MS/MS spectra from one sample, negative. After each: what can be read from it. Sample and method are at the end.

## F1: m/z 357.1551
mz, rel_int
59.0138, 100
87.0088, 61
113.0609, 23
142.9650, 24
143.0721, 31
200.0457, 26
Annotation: Composition C17H25O8-; not identified further. Confidence 0.96. Observed at 450 s. CE 30.
Assigned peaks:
- 59.0138 = C2H3O2-
- 87.0088 = C3H3O3-
- 113.0609 = C6H9O2-
- 143.0721 = C7H11O3-

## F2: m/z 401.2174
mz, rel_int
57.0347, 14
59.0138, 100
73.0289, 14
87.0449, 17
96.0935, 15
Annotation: Composition C20H33O8-; not identified further. Confidence 1.00. Observed at 448 s. CE 30.
Assigned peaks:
- 57.0347 = C3H5O-
- 59.0138 = C2H3O2-
- 73.0289 = C3H5O2-
- 87.0449 = C4H7O2-

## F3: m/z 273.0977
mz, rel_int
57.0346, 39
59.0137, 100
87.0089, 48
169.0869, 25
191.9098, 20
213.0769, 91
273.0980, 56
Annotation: Composition C12H17O7-; not identified further. Confidence 0.99. Observed at 451 s. CE 30.
Assigned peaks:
- 57.0346 = C3H5O-
- 59.0137 = C2H3O2-
- 87.0089 = C3H3O3-
- 169.0869 = C9H13O3-
- 213.0769 = C10H13O5- (C2H4O2 lost)
- 273.0980 = precursor

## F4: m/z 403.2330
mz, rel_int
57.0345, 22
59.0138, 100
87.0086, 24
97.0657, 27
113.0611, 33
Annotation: Composition C20H35O8-; not identified further. Confidence 0.98. Observed at 451 s. CE 30.
Assigned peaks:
- 57.0345 = C3H5O-
- 59.0138 = C2H3O2-
- 87.0086 = C3H3O3-
- 97.0657 = C6H9O-
- 113.0611 = C6H9O2-

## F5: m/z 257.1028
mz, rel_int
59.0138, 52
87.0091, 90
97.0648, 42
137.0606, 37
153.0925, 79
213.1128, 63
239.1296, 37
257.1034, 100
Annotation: Composition C12H17O6-; not identified further. Confidence 0.99. Observed at 448 s. CE 30.
Assigned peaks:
- 59.0138 = C2H3O2-
- 87.0091 = C3H3O3-
- 137.0606 = C8H9O2-
- 153.0925 = C9H13O2-
- 213.1128 = C11H17O4- (CO2 lost)
- 257.1034 = precursor

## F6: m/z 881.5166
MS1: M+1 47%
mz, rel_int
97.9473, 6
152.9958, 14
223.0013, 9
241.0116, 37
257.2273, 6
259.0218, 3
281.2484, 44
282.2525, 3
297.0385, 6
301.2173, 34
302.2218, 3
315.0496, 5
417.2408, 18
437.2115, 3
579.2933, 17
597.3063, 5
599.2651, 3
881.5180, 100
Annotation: PI 18:1_20:5, C47H79O13P, [M-H]-; phosphatidylinositol by its class-specific fragments. Observed at 449 s. CE 30.
Assigned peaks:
- 152.9958 = C3H6O5P-
- 223.0013 = C6H8O7P-
- 241.0116 = C6H10O8P-
- 257.2273 = C19H29-
- 259.0218 = C6H12O9P-
- 281.2484 = C18H33O2-
- 297.0385 = C9H14O9P-
- 301.2173 = C20H29O2-
- 417.2408 = C21H38O6P-
- 437.2115 = C30H29O3-
- 579.2933 = C27H48O11P-
- 881.5180 = precursor

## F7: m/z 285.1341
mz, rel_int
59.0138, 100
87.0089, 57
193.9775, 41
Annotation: Composition C14H21O6-; not identified further. Confidence 0.92. Observed at 450 s. CE 30.
Assigned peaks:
- 59.0138 = C2H3O2-
- 87.0089 = C3H3O3-

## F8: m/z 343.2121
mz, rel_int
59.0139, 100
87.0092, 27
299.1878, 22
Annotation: Composition C18H31O6-; not identified further. Confidence 0.98. Observed at 452 s. CE 30.
Assigned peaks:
- 59.0139 = C2H3O2-
- 87.0092 = C3H3O3-

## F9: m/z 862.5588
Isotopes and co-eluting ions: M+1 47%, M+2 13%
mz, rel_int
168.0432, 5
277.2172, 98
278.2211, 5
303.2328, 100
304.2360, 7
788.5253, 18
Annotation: [M+CH3COO]- of PC 18:3_20:4, C46H78NO8P (rule-based lipid annotation). Observed at 450 s. CE 30.
Assigned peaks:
- 168.0432 = C4H11NO4P-
- 277.2172 = C18H29O2-
- 303.2328 = C20H31O2-
- 788.5253 = C45H75NO8P- (C3H6O2 lost)

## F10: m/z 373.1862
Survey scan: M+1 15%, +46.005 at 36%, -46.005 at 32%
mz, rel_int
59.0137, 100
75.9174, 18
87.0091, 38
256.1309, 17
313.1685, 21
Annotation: Composition C18H29O8-; not identified further. Confidence 0.94. Observed at 451 s. CE 30.
Assigned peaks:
- 59.0137 = C2H3O2-
- 87.0091 = C3H3O3-
- 256.1309 = C13H20O5-•

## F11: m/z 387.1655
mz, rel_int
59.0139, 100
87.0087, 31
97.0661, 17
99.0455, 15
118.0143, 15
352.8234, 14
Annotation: Composition C18H27O9-; not identified further. Confidence 0.98. Observed at 448 s. CE 30.
Assigned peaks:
- 59.0139 = C2H3O2-
- 87.0087 = C3H3O3-
- 97.0661 = C6H9O-
- 99.0455 = C5H7O2-

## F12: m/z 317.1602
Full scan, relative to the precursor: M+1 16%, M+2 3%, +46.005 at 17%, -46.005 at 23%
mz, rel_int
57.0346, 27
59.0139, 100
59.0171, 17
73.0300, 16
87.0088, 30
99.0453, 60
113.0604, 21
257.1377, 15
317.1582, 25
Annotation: Composition C15H25O7-; not identified further. Confidence 0.92. Observed at 451 s. CE 30.
Assigned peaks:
- 57.0346 = C3H5O-
- 59.0139 = C2H3O2-
- 73.0300 = C3H5O2-
- 87.0088 = C3H3O3-
- 99.0453 = C5H7O2-
- 113.0604 = C6H9O2-
- 317.1582 = precursor

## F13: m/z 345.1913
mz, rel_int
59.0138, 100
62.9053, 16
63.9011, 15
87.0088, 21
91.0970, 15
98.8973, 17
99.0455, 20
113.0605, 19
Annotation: Composition C17H29O7-; not identified further. Confidence 0.98. Observed at 452 s. CE 30.
Assigned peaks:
- 59.0138 = C2H3O2-
- 87.0088 = C3H3O3-
- 99.0455 = C5H7O2-
- 113.0605 = C6H9O2-

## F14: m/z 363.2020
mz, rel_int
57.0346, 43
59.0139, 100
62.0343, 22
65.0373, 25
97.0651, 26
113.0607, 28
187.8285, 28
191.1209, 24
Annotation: Composition C17H31O8-; not identified further. Confidence 0.97. Observed at 449 s. CE 30.
Assigned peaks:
- 57.0346 = C3H5O-
- 59.0139 = C2H3O2-
- 97.0651 = C6H9O-
- 113.0607 = C6H9O2-

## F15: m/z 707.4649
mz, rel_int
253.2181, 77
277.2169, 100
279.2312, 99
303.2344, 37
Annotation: C40H68O8P-; most likely C40H69O8P as [M-H]-. No structure assigned. Confidence 0.99. Observed at 449 s. CE 30.
Structure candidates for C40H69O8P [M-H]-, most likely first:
- CCC=CCC=CCC=CCC=CCCCCCCC(=O)OC(COC(=O)CCCCCCCC=CCCCCCC)COP(=O)(O)OC, p=0.15
- CCC=CCC=CCC=CCCCCCCCC(=O)OCC(COP(=O)(O)OC)OC(=O)CCCCCCCC=CCC=CCCCCC (in silico), p=0.06
- CCC=CCC=CCC=CCC=CCCCCC(=O)OC(COC(=O)CCCCCCCC=CCCCCCCC)COP(=O)(O)OCC, p=0.05
- something else, p=0.74
Assigned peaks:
- 253.2181 = C16H29O2-
- 277.2169 = C18H29O2-

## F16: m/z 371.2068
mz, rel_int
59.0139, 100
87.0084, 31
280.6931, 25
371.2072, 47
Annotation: Composition C19H31O7-; not identified further. Confidence 0.96. Observed at 452 s. CE 30.
Assigned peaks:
- 59.0139 = C2H3O2-
- 87.0084 = C3H3O3-
- 371.2072 = precursor

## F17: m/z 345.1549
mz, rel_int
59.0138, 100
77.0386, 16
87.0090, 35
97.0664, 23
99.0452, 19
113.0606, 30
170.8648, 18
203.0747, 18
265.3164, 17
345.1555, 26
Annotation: Composition C16H25O8-; not identified further. Confidence 0.97. Observed at 450 s. CE 30.
Assigned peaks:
- 59.0138 = C2H3O2-
- 87.0090 = C3H3O3-
- 97.0664 = C6H9O-
- 99.0452 = C5H7O2-
- 113.0606 = C6H9O2-
- 345.1555 = precursor

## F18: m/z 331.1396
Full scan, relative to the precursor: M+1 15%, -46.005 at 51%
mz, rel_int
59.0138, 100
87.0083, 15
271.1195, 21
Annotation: Composition C15H23O8-; not identified further. Confidence 0.99. Observed at 450 s. CE 30.
Assigned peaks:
- 59.0138 = C2H3O2-
- 87.0083 = C3H3O3-
- 271.1195 = C13H19O6- (C2H4O2 lost)

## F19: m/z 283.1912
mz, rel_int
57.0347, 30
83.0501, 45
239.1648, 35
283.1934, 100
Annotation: Composition C16H27O4-; not identified further. Confidence 0.98. Observed at 452 s. CE 30.
Assigned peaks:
- 57.0347 = C3H5O-
- 83.0501 = C5H7O-
- 239.1648 = C14H23O3- (C2H4O lost)
- 283.1934 = precursor

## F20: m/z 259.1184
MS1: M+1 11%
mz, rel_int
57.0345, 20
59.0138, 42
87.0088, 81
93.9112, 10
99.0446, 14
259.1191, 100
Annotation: Composition C12H19O6-; not identified further. Confidence 0.99. Observed at 449 s. CE 30.
Assigned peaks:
- 57.0345 = C3H5O-
- 59.0138 = C2H3O2-
- 87.0088 = C3H3O3-
- 99.0446 = C5H7O2-
- 259.1191 = precursor

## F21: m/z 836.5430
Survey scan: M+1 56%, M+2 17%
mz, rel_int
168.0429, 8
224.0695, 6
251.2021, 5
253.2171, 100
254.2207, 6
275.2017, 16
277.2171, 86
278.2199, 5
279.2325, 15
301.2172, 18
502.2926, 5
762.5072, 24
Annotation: phosphatidylcholine; PC 18:3_18:3; C44H76NO8P; [M+CH3COO]-. Double-bond positions are not determined. Observed at 448 s. CE 30.
Assigned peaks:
- 168.0429 = C4H11NO4P-
- 224.0695 = C7H15NO5P-
- 251.2021 = C16H27O2-
- 253.2171 = C16H29O2-
- 275.2017 = C18H27O2-
- 277.2171 = C18H29O2-
- 279.2325 = C18H31O2-
- 301.2172 = C20H29O2-
- 502.2926 = C25H45NO7P-
- 762.5072 = C43H73NO8P- (C3H6O2 lost)

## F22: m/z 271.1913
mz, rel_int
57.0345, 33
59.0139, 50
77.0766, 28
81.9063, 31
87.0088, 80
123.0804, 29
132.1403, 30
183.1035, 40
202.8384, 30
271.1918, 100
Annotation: Composition C15H27O4-; not identified further. Confidence 0.97. Observed at 448 s. CE 30.
Assigned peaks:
- 57.0345 = C3H5O-
- 59.0139 = C2H3O2-
- 87.0088 = C3H3O3-
- 183.1035 = C10H15O3- (C5H12O lost)
- 271.1918 = precursor

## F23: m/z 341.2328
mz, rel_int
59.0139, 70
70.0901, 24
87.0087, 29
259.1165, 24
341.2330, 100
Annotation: Composition C19H33O5-; not identified further. Confidence 0.99. Observed at 447 s. CE 30.
Assigned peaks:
- 59.0139 = C2H3O2-
- 87.0087 = C3H3O3-
- 341.2330 = precursor

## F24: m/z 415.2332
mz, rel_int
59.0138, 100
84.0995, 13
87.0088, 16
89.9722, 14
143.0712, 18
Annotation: Composition C21H35O8-; not identified further. Confidence 0.90. Observed at 452 s. CE 30.
Assigned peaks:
- 59.0138 = C2H3O2-
- 87.0088 = C3H3O3-
- 143.0712 = C7H11O3-

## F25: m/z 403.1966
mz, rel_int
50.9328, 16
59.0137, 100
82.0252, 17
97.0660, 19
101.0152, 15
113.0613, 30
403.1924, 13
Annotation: Composition C19H31O9-; not identified further. Confidence 0.99. Observed at 451 s. CE 30.
Assigned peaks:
- 59.0137 = C2H3O2-
- 97.0660 = C6H9O-
- 113.0613 = C6H9O2-
- 403.1924 = precursor

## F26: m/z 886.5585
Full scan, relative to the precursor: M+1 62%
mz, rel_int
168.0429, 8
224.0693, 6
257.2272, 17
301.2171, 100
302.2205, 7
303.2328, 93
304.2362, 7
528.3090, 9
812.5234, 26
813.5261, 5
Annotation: [M+CH3COO]- of PC 20:4_20:5, C48H78NO8P (rule-based lipid annotation). Chain lengths come from the fragments; sn-positions and double-bond positions are open. Observed at 451 s. CE 30.
Assigned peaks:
- 168.0429 = C4H11NO4P-
- 224.0693 = C7H15NO5P-
- 257.2272 = C19H29-
- 301.2171 = C20H29O2-
- 303.2328 = C20H31O2-
- 528.3090 = C27H47NO7P-
- 812.5234 = C47H75NO8P- (C3H6O2 lost)

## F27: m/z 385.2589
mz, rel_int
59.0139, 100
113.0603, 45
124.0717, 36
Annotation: Composition C21H37O6-; not identified further. Confidence 0.97. Observed at 449 s. CE 30.
Assigned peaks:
- 59.0139 = C2H3O2-
- 113.0603 = C6H9O2-

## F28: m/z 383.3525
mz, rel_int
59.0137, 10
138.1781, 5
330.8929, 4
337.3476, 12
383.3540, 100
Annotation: Composition C24H47O3-; not identified further. Confidence 0.96. Observed at 448 s. CE 30.
Assigned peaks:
- 59.0137 = C2H3O2-
- 337.3476 = C23H45O- (CH2O2 lost)
- 383.3540 = precursor

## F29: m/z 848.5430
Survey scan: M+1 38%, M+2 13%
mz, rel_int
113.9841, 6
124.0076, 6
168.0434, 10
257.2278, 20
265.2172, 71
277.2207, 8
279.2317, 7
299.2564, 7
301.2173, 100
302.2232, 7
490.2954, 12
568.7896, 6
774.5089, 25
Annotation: Fragments are those of a phosphatidylcholine. Mass fits PC 17:2_20:5, C45H76NO8P, as [M+CH3COO]-. Chain lengths come from the fragments; sn-positions and double-bond positions are open. Observed at 451 s. CE 30.
Assigned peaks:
- 113.9841 = C3NO4-
- 168.0434 = C4H11NO4P-
- 257.2278 = C19H29-
- 265.2172 = C17H29O2-
- 301.2173 = C20H29O2-
- 774.5089 = C44H73NO8P- (C3H6O2 lost)

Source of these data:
Source: Caenorhabditis elegans
MS platform: Thermo Orbitrap ID-X Tribrid
Preparation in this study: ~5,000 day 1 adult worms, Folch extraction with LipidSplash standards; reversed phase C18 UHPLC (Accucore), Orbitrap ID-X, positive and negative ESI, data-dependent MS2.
Genotype: wild type
Time: day 1 adult
Medium: NGM plates with OP50, 51 mM NaCl
Material: whole worms (day 1 adults)
Method: negative mode lipidomics, C18
Study: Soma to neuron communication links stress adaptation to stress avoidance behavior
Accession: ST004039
